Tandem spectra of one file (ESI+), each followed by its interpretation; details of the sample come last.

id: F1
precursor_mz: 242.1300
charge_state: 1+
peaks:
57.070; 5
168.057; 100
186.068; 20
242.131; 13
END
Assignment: [M+H]+ of C13H20ClNO: threo-Dihydrobupropion, CC(NC(C)(C)C)C(O)c1cccc(Cl)c1, or an isomer much like it. Likely class: Benzene and substituted derivatives. (p = 0.98). tR 4.2 min.
Annotated peaks: 242.131 precursor | 186.068 C9H13ClNO+ (loss of C4H8) | 168.057 C9H11ClN+ (loss of C4H10O) | 57.070 C4H9+
Ranked candidates for C13H20ClNO [M+H]+: threo-Dihydrobupropion, CC(NC(C)(C)C)C(O)c1cccc(Cl)c1, p=0.48 | not listed, p=0.52

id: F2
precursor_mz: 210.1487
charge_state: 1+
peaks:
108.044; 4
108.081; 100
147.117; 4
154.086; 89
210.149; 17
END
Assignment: Ion formula C12H20NO2+; adduct and structure open. (p = 0.98). tR 4.2 min.
Annotated peaks: 210.149 precursor | 154.086 C8H12NO2+ (loss of C4H8) | 147.117 C11H15+ (loss of CH5NO2) | 108.081 C7H10N+ | 108.044 C6H6NO+

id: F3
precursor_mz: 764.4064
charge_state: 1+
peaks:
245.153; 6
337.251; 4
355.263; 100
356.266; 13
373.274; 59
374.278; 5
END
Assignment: C36H62NO16+; most likely C36H58O16 as [M+NH4]+. No structure assigned. Likely class: Steroids and steroid derivatives. (p = 0.97). tR 4.2 min.
Annotated peaks: 373.274 C24H37O3+ | 355.263 C24H35O2+ | 337.251 C24H33O+ | 245.153 C16H21O2+
Ranked candidates for C36H58O16 [M+NH4]+: CC(CCC(=O)O)C1CCC2C3C(O)CC4CC(OC5OC(C(=O)O)C(O)C(OC6OC(CO)C(O)C(O)C6O)C5O)CCC4(C)C3CC(O)C12C (in silico), p=0.06 | CC(CCC(=O)O)C1CCC2C3C(O)CC4CC(OC5OC(C(=O)O)C(OC6OC(CO)C(O)C(O)C6O)C(O)C5O)CCC4(C)C3CC(O)C12C (in silico), p=0.05 | not listed, p=0.89

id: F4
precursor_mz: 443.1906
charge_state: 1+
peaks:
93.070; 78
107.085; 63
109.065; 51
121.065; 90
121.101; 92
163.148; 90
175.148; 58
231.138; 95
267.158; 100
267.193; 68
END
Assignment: Best ion formula, uncertain: C21H31O10+. This ion alone may not settle the call. (p = 0.76). tR 4.3 min.
Annotated peaks: 267.158 C15H23O4+ | 231.138 C15H19O2+ | 175.148 C13H19+ | 163.148 C12H19+ | 121.101 C9H13+ | 121.065 C8H9O+ | 109.065 C7H9O+ | 107.085 C8H11+ | 93.070 C7H9+

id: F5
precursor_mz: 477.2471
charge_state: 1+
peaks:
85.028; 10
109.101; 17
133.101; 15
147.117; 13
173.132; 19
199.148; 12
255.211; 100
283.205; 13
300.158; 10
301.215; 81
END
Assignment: Ion formula C26H37O8+; adduct and structure open. (p = 0.96). tR 4.3 min.
Annotated peaks: 301.215 C20H29O2+ | 283.205 C20H27O+ | 255.211 C19H27+ | 199.148 C15H19+ | 173.132 C13H17+ | 147.117 C11H15+ | 133.101 C10H13+ | 109.101 C8H13+ | 85.028 C4H5O2+

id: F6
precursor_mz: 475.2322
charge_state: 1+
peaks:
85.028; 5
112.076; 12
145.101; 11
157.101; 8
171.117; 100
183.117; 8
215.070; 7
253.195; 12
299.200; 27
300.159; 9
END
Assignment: C26H35O8+; most likely C26H34O8 as [M+H]+. No structure assigned. (p = 0.96). tR 4.4 min.
Annotated peaks: 299.200 C20H27O2+ | 253.195 C19H25+ | 215.070 C13H11O3+ | 183.117 C14H15+ | 171.117 C13H15+ | 157.101 C12H13+ | 145.101 C11H13+ | 85.028 C4H5O2+

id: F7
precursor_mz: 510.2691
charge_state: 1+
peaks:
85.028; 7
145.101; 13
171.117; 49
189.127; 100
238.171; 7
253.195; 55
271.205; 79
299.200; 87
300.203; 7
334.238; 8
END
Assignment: C26H40NO9+; most likely C26H36O9 as [M+NH4]+. No structure assigned. Likely class: Prenol lipids. (p = 0.97). tR 4.4 min.
Annotated peaks: 334.238 C20H32NO3+ | 299.200 C20H27O2+ | 271.205 C19H27O+ | 253.195 C19H25+ | 189.127 C13H17O+ | 171.117 C13H15+ | 145.101 C11H13+ | 85.028 C4H5O2+

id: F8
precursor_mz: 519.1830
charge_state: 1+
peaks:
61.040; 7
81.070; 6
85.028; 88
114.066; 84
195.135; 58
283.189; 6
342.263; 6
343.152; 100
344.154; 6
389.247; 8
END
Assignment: C24H32NaO11+; most likely C24H32O11 as [M+Na]+. No structure assigned. (p = 0.90). tR 4.5 min.
Annotated peaks: 343.152 C18H24NaO5+ | 195.135 C10H20NaO2+ | 85.028 C4H5O2+ | 81.070 C6H9+

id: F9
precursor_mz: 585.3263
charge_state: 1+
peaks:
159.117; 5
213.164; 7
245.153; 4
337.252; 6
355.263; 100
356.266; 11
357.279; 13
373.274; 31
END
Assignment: C30H48O11, [M+H]+: Cholic acid glucuronide or an isomer (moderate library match). CC(CCC(=O)O)C1CCC2C3C(O)CC4CC(OC5OC(C(=O)O)C(O)C(O)C5O)CCC4(C)C3CC(O)C12C. Compound class: Lipids and lipid-like molecules > Steroids and steroid derivatives. tR 4.5 min.
Annotated peaks: 373.274 C24H37O3+ | 355.263 C24H35O2+ | 245.153 C16H21O2+ | 213.164 C16H21+ | 159.117 C12H15+

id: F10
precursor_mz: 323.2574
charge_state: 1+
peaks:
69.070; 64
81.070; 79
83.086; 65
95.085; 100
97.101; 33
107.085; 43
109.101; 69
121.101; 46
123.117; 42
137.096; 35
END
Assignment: Ion formula C20H35O3+; adduct and structure open. (p = 1.00). tR 4.5 min.
Annotated peaks: 137.096 C9H13O+ | 123.117 C9H15+ | 121.101 C9H13+ | 109.101 C8H13+ | 107.085 C8H11+ | 97.101 C7H13+ | 95.085 C7H11+ | 83.086 C6H11+ | 81.070 C6H9+ | 69.070 C5H9+

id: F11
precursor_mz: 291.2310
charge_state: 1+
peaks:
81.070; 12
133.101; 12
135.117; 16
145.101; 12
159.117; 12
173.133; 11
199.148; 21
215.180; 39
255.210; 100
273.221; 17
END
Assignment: Ion formula C19H31O2+; adduct and structure open. Likely class: Steroids and steroid derivatives. (p = 1.00). tR 4.5 min.
Annotated peaks: 273.221 C19H29O+ (loss of H2O) | 255.210 C19H27+ (loss of 2 H2O) | 215.180 C16H23+ (loss of C3H8O2) | 173.133 C13H17+ | 159.117 C12H15+ | 145.101 C11H13+ | 135.117 C10H15+ | 133.101 C10H13+ | 81.070 C6H9+

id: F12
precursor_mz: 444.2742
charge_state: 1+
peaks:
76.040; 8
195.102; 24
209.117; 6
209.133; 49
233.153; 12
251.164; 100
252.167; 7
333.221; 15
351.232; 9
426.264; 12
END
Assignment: Ion formula C26H38NO5+; adduct and structure open. Likely class: Steroids and steroid derivatives. (p = 0.93). tR 4.6 min.
Annotated peaks: 426.264 C26H36NO4+ (loss of H2O) | 351.232 C24H31O2+ (loss of C2H7NO3) | 333.221 C24H29O+ | 251.164 C15H23O3+ | 233.153 C15H21O2+ | 209.133 C16H17+ | 209.117 C12H17O3+ | 195.102 C11H15O3+

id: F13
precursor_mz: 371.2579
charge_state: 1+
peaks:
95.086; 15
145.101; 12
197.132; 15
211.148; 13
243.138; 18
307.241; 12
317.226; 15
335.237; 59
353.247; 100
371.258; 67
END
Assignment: Ion formula C24H35O3+; adduct and structure open. Likely class: Steroids and steroid derivatives. (p = 1.00). tR 4.6 min.
Annotated peaks: 371.258 precursor | 353.247 C24H33O2+ (loss of H2O) | 335.237 C24H31O+ (loss of 2 H2O) | 317.226 C24H29+ (loss of 3 H2O) | 307.241 C23H31+ (loss of CH2O2 + H2O) | 243.138 C16H19O2+ | 211.148 C16H19+ | 197.132 C15H17+ | 145.101 C11H13+ | 95.086 C7H11+

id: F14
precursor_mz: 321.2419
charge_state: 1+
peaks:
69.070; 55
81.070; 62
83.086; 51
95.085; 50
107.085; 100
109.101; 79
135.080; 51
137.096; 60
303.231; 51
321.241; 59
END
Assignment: Ion formula C20H33O3+; adduct and structure open. (p = 1.00). tR 4.6 min.
Annotated peaks: 321.241 precursor | 303.231 C20H31O2+ (loss of H2O) | 137.096 C9H13O+ | 135.080 C9H11O+ | 109.101 C8H13+ | 107.085 C8H11+ | 95.085 C7H11+ | 83.086 C6H11+ | 81.070 C6H9+ | 69.070 C5H9+

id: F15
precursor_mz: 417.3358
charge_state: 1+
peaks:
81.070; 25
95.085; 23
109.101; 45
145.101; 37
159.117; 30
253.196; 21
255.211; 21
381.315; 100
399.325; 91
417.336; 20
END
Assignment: Ion formula C27H45O3+; adduct and structure open. Likely class: Steroids and steroid derivatives. (p = 1.00). tR 4.6 min.
Annotated peaks: 417.336 precursor | 399.325 C27H43O2+ (loss of H2O) | 381.315 C27H41O+ (loss of 2 H2O) | 255.211 C19H27+ | 159.117 C12H15+ | 145.101 C11H13+ | 109.101 C8H13+ | 95.085 C7H11+ | 81.070 C6H9+

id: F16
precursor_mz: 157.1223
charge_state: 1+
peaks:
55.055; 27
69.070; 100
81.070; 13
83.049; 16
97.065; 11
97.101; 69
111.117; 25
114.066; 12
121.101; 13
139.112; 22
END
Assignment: Ion formula C9H17O2+; adduct and structure open. Likely class: Lactones. (p = 1.00). tR 4.7 min.
Annotated peaks: 139.112 C9H15O+ (loss of H2O) | 121.101 C9H13+ (loss of 2 H2O) | 111.117 C8H15+ (loss of CH2O2) | 97.101 C7H13+ (loss of C2H4O2) | 97.065 C6H9O+ (loss of C3H8O) | 83.049 C5H7O+ (loss of C4H10O) | 81.070 C6H9+ (loss of C3H8O2) | 69.070 C5H9+ (loss of C4H8O2) | 55.055 C4H7+

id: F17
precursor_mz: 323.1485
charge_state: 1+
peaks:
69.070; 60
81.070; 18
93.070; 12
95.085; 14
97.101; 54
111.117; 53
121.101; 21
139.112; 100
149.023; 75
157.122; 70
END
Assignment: C17H23O6+; most likely C17H22O6 as [M+H]+. No structure assigned. (p = 0.99). tR 4.7 min.
Annotated peaks: 157.122 C9H17O2+ | 149.023 C8H5O3+ | 139.112 C9H15O+ | 121.101 C9H13+ | 111.117 C8H15+ | 97.101 C7H13+ | 95.085 C7H11+ | 93.070 C7H9+ | 81.070 C6H9+ | 69.070 C5H9+
Ranked candidates for C17H22O6 [M+H]+: mono(6-carboxy-2-methylheptyl) phthalate, CC(CCCC(C)C(=O)O)COC(=O)c1ccccc1C(=O)O, p=0.08 | Mono-carboxy isooctyl phthalate, CC(CCCCCCC(=O)O)OC(=O)c1ccccc1C(=O)O, p=0.04 | not listed, p=0.88

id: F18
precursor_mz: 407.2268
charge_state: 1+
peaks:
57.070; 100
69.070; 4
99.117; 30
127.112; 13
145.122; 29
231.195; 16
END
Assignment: C19H35O9+; most likely C19H34O9 as [M+H]+. No structure assigned. Likely class: Fatty Acyls. (p = 0.93). tR 4.8 min.
Annotated peaks: 231.195 C13H27O3+ | 145.122 C8H17O2+ | 127.112 C8H15O+ | 99.117 C7H15+ | 69.070 C5H9+ | 57.070 C4H9+
Ranked candidates for C19H34O9 [M+H]+: CCCCC(CC)C(=O)OCC(C)(C)COC1OC(C(=O)O)C(O)C(O)C1O (in silico), p=0.11 | not listed, p=0.89

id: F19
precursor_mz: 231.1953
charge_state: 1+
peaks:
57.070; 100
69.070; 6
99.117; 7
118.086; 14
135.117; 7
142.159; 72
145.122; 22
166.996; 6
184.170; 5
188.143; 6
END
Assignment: C13H27O3+; most likely C13H26O3 as [M+H]+. No structure assigned. Likely class: Fatty Acyls. (p = 0.99). tR 4.8 min.
Annotated peaks: 145.122 C8H17O2+ (loss of C5H10O) | 135.117 C10H15+ (loss of C3H12O3) | 99.117 C7H15+ | 69.070 C5H9+ | 57.070 C4H9+

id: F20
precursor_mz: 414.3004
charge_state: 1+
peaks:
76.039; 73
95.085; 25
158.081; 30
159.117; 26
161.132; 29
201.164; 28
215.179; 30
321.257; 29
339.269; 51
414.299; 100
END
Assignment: Putatively Glycoursodeoxycholic acid (C26H43NO5, [M+H-2H2O]+): C1CC(O)CC2CC(O)C3C(CCC4(C)C(C(C)CCC(=O)NCC(=O)O)CCC34)C12C The isomer glycodeoxycholic acid (CC(CCC(=O)NCC(=O)O)C1CCC2C3CCC4CC(O)CCC4(C)C3CC(O)C12C) fits about as well. Compound class: Lipids and lipid-like molecules / Steroids and steroid derivatives. tR 4.8 min.
Annotated peaks: 414.299 precursor | 339.269 C24H35O+ (loss of C2H5NO2) | 321.257 C24H33+ (loss of C2H7NO3) | 215.179 C16H23+ | 201.164 C15H21+ | 161.132 C12H17+ | 159.117 C12H15+ | 158.081 C7H12NO3+ | 95.085 C7H11+ | 76.039 C2H6NO2+

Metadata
Sample origin: Homo sapiens
Mass spectrometer: Q Exactive
Preparation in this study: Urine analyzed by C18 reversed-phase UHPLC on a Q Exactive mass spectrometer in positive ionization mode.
Sample metadata: method: C18 RP-UHPLC positive mode, Q Exactive; clinical group: healthy; material: urine
Project: SEED Grants - - Urine
